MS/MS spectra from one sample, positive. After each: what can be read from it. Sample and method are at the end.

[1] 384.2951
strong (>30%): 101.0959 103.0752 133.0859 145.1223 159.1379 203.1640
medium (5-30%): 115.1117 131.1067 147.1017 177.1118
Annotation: Main product ions: 159.1379 C9H19O2+, 145.1223 C8H17O2+, 133.0859 C6H13O3+. Ion C18H42NO7+, likely [M+NH4]+ of C18H38O7; structure open. Elutes at 3.4 min.
Candidates for C18H38O7 [M+NH4]+, with the chance of each: CCCCOCCOCCOCCOCCOCCOCCOCC, p=0.10 | CCCCCOCCOCCOCCOCCOCCOCCOC, p=0.10 | COCCOCCOCCOCCOCCOCCOCCC(C)C, p=0.04 | none of these, p=0.76

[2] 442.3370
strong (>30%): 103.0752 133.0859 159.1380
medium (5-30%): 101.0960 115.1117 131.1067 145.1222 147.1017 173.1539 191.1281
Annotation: Ion C21H48NO8+, likely [M+NH4]+ of C21H44O8; structure open. Elutes at 3.7 min.

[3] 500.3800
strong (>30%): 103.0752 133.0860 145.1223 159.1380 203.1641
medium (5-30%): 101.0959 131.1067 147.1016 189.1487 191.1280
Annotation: Main product ions: 203.1641 C11H23O3+, 159.1380 C9H19O2+, 145.1223 C8H17O2+. Ion C24H54NO9+, likely [M+NH4]+ of C24H50O9; structure open. Likely class: Organooxygen compounds. Elutes at 3.8 min.

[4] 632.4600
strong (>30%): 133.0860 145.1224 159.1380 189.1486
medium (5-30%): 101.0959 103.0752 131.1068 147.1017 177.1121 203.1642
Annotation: Ion C30H66NO12+, likely [M+NH4]+ of C30H62O12; structure open. Likely class: Organooxygen compounds. Elutes at 3.4 min.
Candidates for C30H62O12 [M+NH4]+, with the chance of each: CCCCOCCOCCOCCOCCOCCOCCOCCOCCOCCOCCOCCOCCCC, p=0.13 | none of these, p=0.87

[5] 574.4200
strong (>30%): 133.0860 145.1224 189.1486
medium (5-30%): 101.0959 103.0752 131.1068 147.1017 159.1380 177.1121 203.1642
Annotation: Ion C27H60NO11+, likely [M+NH4]+ of C27H56O11; structure open. Elutes at 3.3 min.
Candidates for C27H56O11 [M+NH4]+, with the chance of each: CCCCOCCOCCOCCOCCOCCOCCOCCOCCOCCOCCOC(C)C, p=0.26 | CCCCOCCOCCOCCOCCOCCOCCOCCOCCOCCOCCOCCC, p=0.07 | none of these, p=0.67

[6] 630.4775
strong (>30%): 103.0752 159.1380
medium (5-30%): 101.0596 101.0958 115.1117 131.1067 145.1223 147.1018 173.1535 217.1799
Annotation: Ion C31H68NO11+, likely [M+NH4]+ of C31H64O11; structure open. Likely class: Organooxygen compounds. Elutes at 4.8 min.

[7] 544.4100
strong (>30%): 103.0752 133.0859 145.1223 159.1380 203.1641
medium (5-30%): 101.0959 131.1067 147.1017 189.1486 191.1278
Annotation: Peaks explained: 159.1380 C9H19O2+, 145.1223 C8H17O2+. Ion C26H58NO10+, likely [M+NH4]+ of C26H54O10; structure open. Likely class: Organooxygen compounds. Elutes at 3.7 min.

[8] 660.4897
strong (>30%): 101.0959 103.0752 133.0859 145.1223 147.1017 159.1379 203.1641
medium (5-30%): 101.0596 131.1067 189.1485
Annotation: Fragments: 159.1379 C9H19O2+, 145.1223 C8H17O2+, 133.0859 C6H13O3+, 103.0752 C5H11O2+. Ion C32H70NO12+, likely [M+NH4]+ of C32H66O12; structure open. Elutes at 4.1 min.

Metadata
MS platform: LTQ Velos ETD
Sample: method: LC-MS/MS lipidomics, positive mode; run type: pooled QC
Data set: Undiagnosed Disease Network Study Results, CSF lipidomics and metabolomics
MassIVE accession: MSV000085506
